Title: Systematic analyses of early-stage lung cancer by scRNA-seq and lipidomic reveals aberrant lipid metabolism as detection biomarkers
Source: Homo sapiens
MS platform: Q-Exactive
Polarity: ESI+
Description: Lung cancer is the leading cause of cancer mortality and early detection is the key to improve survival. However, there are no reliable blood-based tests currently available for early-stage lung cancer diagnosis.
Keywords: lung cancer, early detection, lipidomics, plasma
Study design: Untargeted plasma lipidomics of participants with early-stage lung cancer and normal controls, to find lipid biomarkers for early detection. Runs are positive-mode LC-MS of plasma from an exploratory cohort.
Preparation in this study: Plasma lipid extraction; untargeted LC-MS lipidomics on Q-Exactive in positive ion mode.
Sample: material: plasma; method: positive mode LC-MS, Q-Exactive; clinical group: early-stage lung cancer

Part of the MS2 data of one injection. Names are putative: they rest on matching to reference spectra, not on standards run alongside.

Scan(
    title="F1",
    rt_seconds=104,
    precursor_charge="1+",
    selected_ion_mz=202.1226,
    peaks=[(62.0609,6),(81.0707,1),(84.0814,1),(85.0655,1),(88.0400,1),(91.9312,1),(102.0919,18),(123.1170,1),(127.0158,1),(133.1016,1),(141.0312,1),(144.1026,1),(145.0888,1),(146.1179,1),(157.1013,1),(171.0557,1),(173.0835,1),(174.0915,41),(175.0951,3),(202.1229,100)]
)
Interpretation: The ion is C13H16NO+. Likely class: Quinolines and derivatives. Confidence 0.97.
Fragment ions: 62.0609 = C2H8NO+ | 102.0919 = C5H12NO+ | 174.0915 = C11H12NO+ (C2H4 lost) | 202.1229 = precursor

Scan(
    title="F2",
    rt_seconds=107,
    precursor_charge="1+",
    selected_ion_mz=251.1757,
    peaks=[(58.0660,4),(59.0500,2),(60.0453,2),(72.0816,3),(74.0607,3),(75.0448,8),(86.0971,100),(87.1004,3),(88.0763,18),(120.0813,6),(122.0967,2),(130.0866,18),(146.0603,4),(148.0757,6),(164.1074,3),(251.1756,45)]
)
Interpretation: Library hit: Lidocaine-N-Oxide; C14H22N2O2; [M+H]+; c1ccc(C)c(NC(=O)C[N+]([O-])(CC)CC)c1C.
Fragment ions: 58.0660 = C3H8N+ | 72.0816 = C4H10N+ | 74.0607 = C3H8NO+ | 86.0971 = C5H12N+ | 88.0763 = C4H10NO+ (*[N+]([O-])(CC)CC) | 120.0813 = C8H10N+ (*Nc1c(C)cccc1C) | 122.0967 = C8H12N+ (*Nc1c(C)cccc1C) | 130.0866 = C6H12NO2+ (*C(=O)C[N+]([O-])(CC)CC) | 148.0757 = C9H10NO+ (*C(=O)Nc1c(C)cccc1C) | 164.1074 = C10H14NO+ (*CC(=O)Nc1c(C)cccc1C) | 251.1756 = precursor

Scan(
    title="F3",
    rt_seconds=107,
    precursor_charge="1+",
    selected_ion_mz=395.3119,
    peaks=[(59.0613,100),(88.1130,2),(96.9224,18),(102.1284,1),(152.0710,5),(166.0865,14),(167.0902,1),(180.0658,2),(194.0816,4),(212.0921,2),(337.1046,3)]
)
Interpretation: The ion is C19H43N2O6+. This ion alone may not settle the call. Confidence 0.96.
Fragment ions: 59.0613 = C2H7N2+ | 152.0710 = C8H10NO2+ | 166.0865 = C9H12NO2+

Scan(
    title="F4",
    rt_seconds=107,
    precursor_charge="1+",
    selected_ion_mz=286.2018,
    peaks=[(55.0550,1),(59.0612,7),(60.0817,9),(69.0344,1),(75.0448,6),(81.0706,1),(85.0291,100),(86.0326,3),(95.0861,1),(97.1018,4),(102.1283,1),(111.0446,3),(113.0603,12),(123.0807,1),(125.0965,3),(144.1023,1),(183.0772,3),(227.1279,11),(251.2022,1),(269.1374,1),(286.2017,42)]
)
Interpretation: CAR 8:1, C15H27NO4, [M+H]+; acylcarnitine by its class-specific fragments.
Fragment ions: 60.0817 = C3H10N+ | 75.0448 = C3H7O2+ | 85.0291 = C4H5O2+ | 97.1018 = C7H13+ | 113.0603 = C6H9O2+ | 227.1279 = C12H19O4+ (C3H9N lost) | 286.2017 = precursor

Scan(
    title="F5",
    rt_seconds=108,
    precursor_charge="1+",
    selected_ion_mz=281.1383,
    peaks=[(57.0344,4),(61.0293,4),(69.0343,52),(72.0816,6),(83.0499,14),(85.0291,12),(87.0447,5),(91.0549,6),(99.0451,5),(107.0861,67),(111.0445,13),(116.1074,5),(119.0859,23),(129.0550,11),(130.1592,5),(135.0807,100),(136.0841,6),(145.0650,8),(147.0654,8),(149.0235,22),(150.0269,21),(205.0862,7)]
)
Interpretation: The ion is C15H21O5+. Confidence 1.00.
Fragment ions: 57.0344 = C3H5O+ | 61.0293 = C2H5O2+ | 69.0343 = C4H5O+ | 83.0499 = C5H7O+ | 85.0291 = C4H5O2+ | 87.0447 = C4H7O2+ | 91.0549 = C7H7+ | 99.0451 = C5H7O2+ | 107.0861 = C8H11+ | 111.0445 = C6H7O2+ | 119.0859 = C9H11+ | 129.0550 = C6H9O3+ | 135.0807 = C9H11O+ | 145.0650 = C10H9O+ | 147.0654 = C6H11O4+ | 149.0235 = C8H5O3+ | 205.0862 = C12H13O3+ (C3H8O2 lost)
Candidates for C15H22O6 [M+H-H2O]+, with the chance of each: Cc1ccc(C2OC(CO)C(O)C(C(O)CO)O2)cc1C (0.27) | Cc1ccc(C2OCC(O)C(C(O)C(O)CO)O2)cc1C (0.09) | Cc1ccc(C2OCC(O)C(C(O)C(O)CO)O2)c(C)c1 (0.07) | other (0.57)
